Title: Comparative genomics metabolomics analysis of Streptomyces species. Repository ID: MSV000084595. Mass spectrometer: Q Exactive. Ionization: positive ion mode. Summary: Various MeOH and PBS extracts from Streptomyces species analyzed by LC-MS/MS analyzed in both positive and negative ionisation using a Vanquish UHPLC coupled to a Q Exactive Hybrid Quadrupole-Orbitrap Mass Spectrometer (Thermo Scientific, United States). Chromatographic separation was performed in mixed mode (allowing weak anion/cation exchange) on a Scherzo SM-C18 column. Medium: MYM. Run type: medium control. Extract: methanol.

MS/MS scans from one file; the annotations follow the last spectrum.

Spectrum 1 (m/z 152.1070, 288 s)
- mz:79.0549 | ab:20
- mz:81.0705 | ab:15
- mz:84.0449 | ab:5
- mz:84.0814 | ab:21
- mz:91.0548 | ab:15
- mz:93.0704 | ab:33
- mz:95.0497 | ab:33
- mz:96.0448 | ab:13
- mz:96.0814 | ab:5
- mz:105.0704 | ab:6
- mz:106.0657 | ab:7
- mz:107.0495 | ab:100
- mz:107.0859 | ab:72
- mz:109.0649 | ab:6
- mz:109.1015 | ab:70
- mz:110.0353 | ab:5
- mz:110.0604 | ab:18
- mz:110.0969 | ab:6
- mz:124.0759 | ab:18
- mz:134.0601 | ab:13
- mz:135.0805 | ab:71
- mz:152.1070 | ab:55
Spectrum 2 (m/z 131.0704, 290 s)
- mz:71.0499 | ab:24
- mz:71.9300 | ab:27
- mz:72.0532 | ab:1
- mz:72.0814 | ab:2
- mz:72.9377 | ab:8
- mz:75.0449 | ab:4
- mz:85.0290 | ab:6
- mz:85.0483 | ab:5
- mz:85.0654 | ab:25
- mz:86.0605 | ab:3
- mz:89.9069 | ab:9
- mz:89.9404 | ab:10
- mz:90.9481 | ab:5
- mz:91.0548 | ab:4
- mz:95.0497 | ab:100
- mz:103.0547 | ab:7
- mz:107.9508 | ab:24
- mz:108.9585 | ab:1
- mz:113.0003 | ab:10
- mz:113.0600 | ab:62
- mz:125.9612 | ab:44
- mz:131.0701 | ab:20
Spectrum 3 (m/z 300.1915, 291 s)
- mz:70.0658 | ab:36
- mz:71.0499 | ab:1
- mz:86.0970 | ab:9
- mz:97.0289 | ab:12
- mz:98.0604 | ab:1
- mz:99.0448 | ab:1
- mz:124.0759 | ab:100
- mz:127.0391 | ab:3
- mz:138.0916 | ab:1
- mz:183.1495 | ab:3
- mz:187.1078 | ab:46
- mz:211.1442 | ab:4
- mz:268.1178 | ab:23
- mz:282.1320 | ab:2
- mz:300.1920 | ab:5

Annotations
1 (152.1070): Ion formula C9H14NO+; adduct and structure open. (p = 1.00).
Assigned peaks: 79.0549 C6H7+ loss of C3H7NO; 81.0705 C6H9+ loss of C3H5NO; 84.0449 C4H6NO+ loss of C5H8; 84.0814 C5H10N+ loss of C4H4O; 91.0548 C7H7+ loss of C2H7NO; 93.0704 C7H9+ loss of C2H5NO; 95.0497 C6H7O+ loss of C3H7N; 96.0448 C5H6NO+ loss of C4H8; 96.0814 C6H10N+ loss of C3H4O; 105.0704 C8H9+ loss of CH5NO; 106.0657 C7H8N+ loss of C2H6O; 107.0495 C7H7O+ loss of C2H7N; 107.0859 C8H11+ loss of CH3NO; 109.0649 C7H9O+ loss of C2H5N; 109.1015 C8H13+ loss of HNCO; 110.0604 C6H8NO+ loss of C3H6; 110.0969 C7H12N+ loss of C2H2O; 124.0759 C7H10NO+ loss of C2H4; 135.0805 C9H11O+ loss of NH3; 152.1070 C9H14NO+ (precursor)
2 (131.0704): C6H11O3+; most likely C6H10O3 as [M+H]+. No structure assigned.
Assigned peaks: 71.0499 C4H7O+ loss of C2H4O2; 85.0290 C4H5O2+ loss of C2H6O; 85.0654 C5H9O+ loss of CH2O2; 95.0497 C6H7O+ loss of 2 H2O; 113.0600 C6H9O2+ loss of H2O; 131.0701 C6H11O3+ (precursor)
3 (300.1915): C14H26N3O4+; most likely C14H25N3O4 as [M+H]+. No structure assigned. (p = 0.98).
Assigned peaks: 70.0658 C4H8N+; 86.0970 C5H12N+; 97.0289 C5H5O2+; 124.0759 C7H10NO+; 187.1078 C8H15N2O3+; 211.1442 C11H19N2O2+ loss of C3H7NO2; 300.1920 C14H26N3O4+ (precursor)
